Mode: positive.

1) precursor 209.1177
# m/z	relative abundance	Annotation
83.049	17	C5H7O+
85.029	17	C4H5O2+
93.070	22	C7H9+
97.065	23	C6H9O+
99.044	16	C5H7O2+
107.086	55	C8H11+
109.065	55	C7H9O+
109.101	19	C8H13+
111.044	24	C6H7O2+
111.081	30	C7H11O+
113.060	27	C6H9O2+
119.086	16	C9H11+
121.102	73
123.081	91
123.117	20	C9H15+
125.096	15	C8H13O+
135.081	40	C9H11O+
145.102	18	C11H13+
147.117	25	C11H15+
149.096	69	C10H13O+
151.076	100	C9H11O2+
151.112	59	C10H15O+
153.055	29	C8H9O3+
163.112	34	C11H15O+
167.107	69	C10H15O2+
191.107	23	C12H15O2+
193.123	18
209.118	37	C12H17O3+ (precursor)
Best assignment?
The ion is C12H17O3+. Estimated probability 1.00. RT = 2.9 min

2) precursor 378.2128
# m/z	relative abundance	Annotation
59.050	11	C3H7O+
71.050	11	C4H7O+
73.065	11	C4H9O+
74.097	15
81.070	10	C6H9+
85.029	12	C4H5O2+
95.086	26	C7H11+
97.065	100	C6H9O+
99.044	40	C5H7O2+
101.060	38	C5H9O2+
107.086	12	C8H11+
109.065	38	C7H9O+
111.044	74	C6H7O2+
111.081	19	C7H11O+
113.060	17	C6H9O2+
115.076	40	C6H11O2+
120.081	13
121.101	15
123.081	71
125.060	48	C7H9O2+
131.071	15	C6H11O3+
137.097	19
139.076	22	C8H11O2+
141.091	12	C8H13O2+
143.071	17	C7H11O3+
165.091	12	C10H13O2+
169.086	19	C9H13O3+
183.102	45	C10H15O3+
Annotation?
Ion C17H32NO8+, likely [M+NH4]+ of C17H28O8; structure open. Estimated probability 0.90. RT = 2.9 min

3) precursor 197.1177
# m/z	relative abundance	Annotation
69.070	14	C5H9+
81.070	12	C6H9+
83.049	18	C5H7O+
85.065	12	C5H9O+
93.070	17	C7H9+
95.086	40	C7H11+
97.065	25	C6H9O+
99.044	20	C5H7O2+
101.060	23	C5H9O2+
107.086	14	C8H11+
109.065	16	C7H9O+
109.101	28	C8H13+
111.081	31	C7H11O+
113.060	10	C6H9O2+
119.086	15	C9H11+
121.101	34
123.081	98
123.117	13	C9H15+
125.060	10	C7H9O2+
133.101	11	C10H13+
137.060	12	C8H9O2+
137.097	60
139.076	100	C8H11O2+
151.112	41	C10H15O+
161.096	11	C11H13O+
165.091	28	C10H13O2+
179.107	50	C11H15O2+
197.118	13	C11H17O3+ (precursor)
What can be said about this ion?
The ion is C11H17O3+. Estimated probability 0.99. RT = 2.9 min

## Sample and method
Source: Mus musculus
Mass spectrometer: Q Exactive
Run details: material: feces; treatment: mono-colonized with Bacteroides uniformis
Study: Mono-Colonized GF Reporter Mice
Keywords: Germ-free, Mouse
